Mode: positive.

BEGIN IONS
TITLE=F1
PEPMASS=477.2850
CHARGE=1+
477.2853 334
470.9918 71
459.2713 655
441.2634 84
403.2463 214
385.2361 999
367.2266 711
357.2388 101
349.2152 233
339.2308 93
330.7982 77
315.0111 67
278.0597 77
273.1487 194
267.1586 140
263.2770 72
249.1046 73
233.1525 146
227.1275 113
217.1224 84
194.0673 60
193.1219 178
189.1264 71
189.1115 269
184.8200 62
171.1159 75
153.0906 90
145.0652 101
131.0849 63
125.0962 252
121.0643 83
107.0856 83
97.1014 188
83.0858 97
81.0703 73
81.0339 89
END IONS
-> The ion is C27H41O7+. RT = 5.9 min.
Fragment ions: 81.0339 C5H5O+ | 81.0703 C6H9+ | 83.0858 C6H11+ | 97.1014 C7H13+ | 107.0856 C8H11+ | 121.0643 C8H9O+ | 125.0962 C8H13O+ | 131.0849 C10H11+ | 145.0652 C10H9O+ | 153.0906 C9H13O2+ | 171.1159 C13H15+ | 189.1115 C9H17O4+ | 189.1264 C13H17O+ | 193.1219 C12H17O2+ | 217.1224 C14H17O2+ | 227.1275 C12H19O4+ | 233.1525 C15H21O2+ | 267.1586 C15H23O4+ | 273.1487 C17H21O3+ | 339.2308 C23H31O2+ | 349.2152 C24H29O2+ | 367.2266 C24H31O3+ | 385.2361 C24H33O4+ loss of C3H8O3 | 403.2463 C24H35O5+ loss of C3H6O2 | 441.2634 C27H37O5+ loss of 2 H2O | 477.2853 C27H41O7+ precursor

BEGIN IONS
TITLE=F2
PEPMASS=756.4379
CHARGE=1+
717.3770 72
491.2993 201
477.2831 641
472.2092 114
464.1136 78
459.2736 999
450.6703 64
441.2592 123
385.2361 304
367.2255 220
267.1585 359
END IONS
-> Unassigned. RT = 5.9 min

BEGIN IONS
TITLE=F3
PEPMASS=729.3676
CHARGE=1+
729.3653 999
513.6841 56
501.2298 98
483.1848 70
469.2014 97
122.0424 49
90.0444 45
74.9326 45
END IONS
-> Not annotated. RT = 5.9 min

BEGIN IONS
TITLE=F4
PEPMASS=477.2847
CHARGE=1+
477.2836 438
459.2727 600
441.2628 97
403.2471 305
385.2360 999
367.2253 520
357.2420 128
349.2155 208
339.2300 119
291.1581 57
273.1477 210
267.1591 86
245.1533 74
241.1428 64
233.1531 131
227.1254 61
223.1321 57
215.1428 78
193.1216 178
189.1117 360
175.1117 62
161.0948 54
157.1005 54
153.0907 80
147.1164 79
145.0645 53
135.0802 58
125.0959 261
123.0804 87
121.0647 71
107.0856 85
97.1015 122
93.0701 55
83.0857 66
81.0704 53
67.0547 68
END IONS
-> The ion is C27H41O7+. RT = 5.9 min.
Fragment ions: 67.0547 C5H7+ | 81.0704 C6H9+ | 83.0857 C6H11+ | 93.0701 C7H9+ | 97.1015 C7H13+ | 107.0856 C8H11+ | 121.0647 C8H9O+ | 123.0804 C8H11O+ | 125.0959 C8H13O+ | 135.0802 C9H11O+ | 145.0645 C10H9O+ | 147.1164 C11H15+ | 153.0907 C9H13O2+ | 157.1005 C12H13+ | 175.1117 C12H15O+ | 189.1117 C9H17O4+ | 193.1216 C12H17O2+ | 215.1428 C15H19O+ | 223.1321 C13H19O3+ | 233.1531 C15H21O2+ | 241.1428 C13H21O4+ | 245.1533 C16H21O2+ | 267.1591 C15H23O4+ | 273.1477 C17H21O3+ | 291.1581 C17H23O4+ | 349.2155 C24H29O2+ | 357.2420 C23H33O3+ | 367.2253 C24H31O3+ | 385.2360 C24H33O4+ loss of C3H8O3 | 403.2471 C24H35O5+ loss of C3H6O2 | 441.2628 C27H37O5+ loss of 2 H2O | 459.2727 C27H39O6+ loss of H2O | 477.2836 C27H41O7+ precursor

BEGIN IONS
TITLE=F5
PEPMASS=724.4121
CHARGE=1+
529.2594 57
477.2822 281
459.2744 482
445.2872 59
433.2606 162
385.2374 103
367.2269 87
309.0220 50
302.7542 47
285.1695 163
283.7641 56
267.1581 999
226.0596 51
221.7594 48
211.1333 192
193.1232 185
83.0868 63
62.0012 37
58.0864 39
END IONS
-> Unknown. RT = 5.9 min

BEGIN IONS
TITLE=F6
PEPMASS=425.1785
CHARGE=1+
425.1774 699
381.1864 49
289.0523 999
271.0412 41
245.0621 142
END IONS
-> Likely formula C19H30O9 ([M+Na]+, ion C19H30NaO9+). RT = 5.8 min.
Possible structures for C19H30O9 [M+Na]+ (probability): C=CC(C)(CCC=C(C)C)OC1OC(COC(=O)CC(=O)O)C(O)C(O)C1O (0.30) | CC(C)=CCCC(C)=CCOC1OC(COC(=O)CC(=O)O)C(O)C(O)C1O (0.26) | other (0.44)
Fragment ions: 245.0621 C8H14NaO7+ | 271.0412 C9H12NaO8+ | 289.0523 C9H14NaO9+ | 425.1774 C19H30NaO9+ precursor

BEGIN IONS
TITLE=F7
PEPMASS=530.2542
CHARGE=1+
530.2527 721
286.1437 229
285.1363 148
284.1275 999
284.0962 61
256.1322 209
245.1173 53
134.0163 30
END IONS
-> Unknown. RT = 5.8 min

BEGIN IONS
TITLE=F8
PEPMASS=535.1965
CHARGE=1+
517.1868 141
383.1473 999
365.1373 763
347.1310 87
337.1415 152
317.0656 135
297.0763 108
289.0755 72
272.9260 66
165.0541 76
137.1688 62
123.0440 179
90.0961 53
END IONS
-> The ion is C30H31O9+. RT = 6.0 min.
Fragment ions: 123.0440 C7H7O2+ | 165.0541 C9H9O3+ | 297.0763 C17H13O5+ | 317.0656 C16H13O7+ | 365.1373 C22H21O5+ | 383.1473 C22H23O6+ | 517.1868 C30H29O8+ loss of H2O

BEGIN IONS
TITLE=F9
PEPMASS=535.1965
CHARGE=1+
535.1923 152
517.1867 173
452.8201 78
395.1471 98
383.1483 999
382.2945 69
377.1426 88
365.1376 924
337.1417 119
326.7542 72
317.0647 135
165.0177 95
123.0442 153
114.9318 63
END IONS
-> The ion is C30H31O9+. RT = 6.0 min.
Fragment ions: 123.0442 C7H7O2+ | 165.0177 C8H5O4+ | 317.0647 C16H13O7+ | 365.1376 C22H21O5+ | 383.1483 C22H23O6+ | 395.1471 C23H23O6+ | 517.1867 C30H29O8+ loss of H2O | 535.1923 C30H31O9+ precursor

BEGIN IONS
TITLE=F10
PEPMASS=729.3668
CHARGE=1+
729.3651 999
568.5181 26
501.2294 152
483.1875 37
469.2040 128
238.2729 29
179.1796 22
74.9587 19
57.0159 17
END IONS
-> Unassigned. RT = 5.9 min

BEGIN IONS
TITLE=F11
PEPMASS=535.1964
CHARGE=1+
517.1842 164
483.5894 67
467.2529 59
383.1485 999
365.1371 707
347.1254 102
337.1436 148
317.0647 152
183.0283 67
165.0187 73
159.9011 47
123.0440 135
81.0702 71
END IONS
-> The ion is C30H31O9+. RT = 6.0 min.
Fragment ions: 81.0702 C6H9+ | 123.0440 C7H7O2+ | 165.0187 C8H5O4+ | 183.0283 C8H7O5+ | 317.0647 C16H13O7+ | 337.1436 C21H21O4+ | 365.1371 C22H21O5+ | 383.1485 C22H23O6+ | 517.1842 C30H29O8+ loss of H2O

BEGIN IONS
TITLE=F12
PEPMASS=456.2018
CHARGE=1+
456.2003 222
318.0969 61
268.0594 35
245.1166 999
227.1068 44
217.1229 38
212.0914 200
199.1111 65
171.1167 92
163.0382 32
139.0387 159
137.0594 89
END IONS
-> The ion is C25H30NO7+. RT = 5.9 min.
Fragment ions: 137.0594 C8H9O2+ | 139.0387 C7H7O3+ | 171.1167 C13H15+ | 199.1111 C14H15O+ | 212.0914 C10H14NO4+ | 227.1068 C15H15O2+ | 245.1166 C15H17O3+ | 318.0969 C16H16NO6+ | 456.2003 C25H30NO7+ precursor

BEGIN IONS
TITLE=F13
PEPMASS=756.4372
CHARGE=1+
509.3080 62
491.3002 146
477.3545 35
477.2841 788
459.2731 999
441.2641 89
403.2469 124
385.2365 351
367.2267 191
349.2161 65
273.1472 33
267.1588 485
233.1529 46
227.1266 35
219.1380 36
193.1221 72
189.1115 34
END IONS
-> Unknown. RT = 5.9 min

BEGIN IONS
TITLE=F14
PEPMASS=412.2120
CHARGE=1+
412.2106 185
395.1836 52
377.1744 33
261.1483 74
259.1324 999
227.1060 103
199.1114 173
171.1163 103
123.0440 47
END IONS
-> The ion is C24H30NO5+. RT = 6.0 min.
Fragment ions: 123.0440 C7H7O2+ | 171.1163 C13H15+ | 199.1114 C14H15O+ | 227.1060 C15H15O2+ | 259.1324 C16H19O3+ | 261.1483 C16H21O3+ | 395.1836 C24H27O5+ loss of NH3 | 412.2106 C24H30NO5+ precursor

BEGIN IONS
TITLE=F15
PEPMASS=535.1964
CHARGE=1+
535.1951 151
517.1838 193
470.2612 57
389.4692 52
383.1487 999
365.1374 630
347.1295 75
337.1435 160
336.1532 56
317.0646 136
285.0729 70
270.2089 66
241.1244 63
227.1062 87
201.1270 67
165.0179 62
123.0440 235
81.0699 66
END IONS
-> The ion is C30H31O9+. RT = 6.0 min.
Fragment ions: 81.0699 C6H9+ | 123.0440 C7H7O2+ | 165.0179 C8H5O4+ | 201.1270 C14H17O+ | 227.1062 C15H15O2+ | 317.0646 C16H13O7+ | 337.1435 C21H21O4+ | 365.1374 C22H21O5+ | 383.1487 C22H23O6+ | 517.1838 C30H29O8+ loss of H2O | 535.1951 C30H31O9+ precursor

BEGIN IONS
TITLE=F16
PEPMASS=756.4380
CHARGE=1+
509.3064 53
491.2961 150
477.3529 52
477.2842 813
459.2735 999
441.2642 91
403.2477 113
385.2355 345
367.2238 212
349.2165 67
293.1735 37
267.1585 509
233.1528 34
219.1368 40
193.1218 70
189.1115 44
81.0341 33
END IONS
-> Unknown. RT = 5.9 min

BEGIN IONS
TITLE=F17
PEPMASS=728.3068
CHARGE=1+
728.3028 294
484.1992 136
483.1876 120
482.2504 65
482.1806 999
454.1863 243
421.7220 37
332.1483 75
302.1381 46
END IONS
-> Unassigned. RT = 6.0 min

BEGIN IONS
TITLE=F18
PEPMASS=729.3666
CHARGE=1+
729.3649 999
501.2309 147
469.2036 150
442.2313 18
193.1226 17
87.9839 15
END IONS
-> No annotation. RT = 5.9 min

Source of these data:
Source: Neolitsea sericea
Acquired on: Orbitrap Fusion
Run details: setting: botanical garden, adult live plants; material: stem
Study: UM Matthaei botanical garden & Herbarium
Keywords: Plant peptides
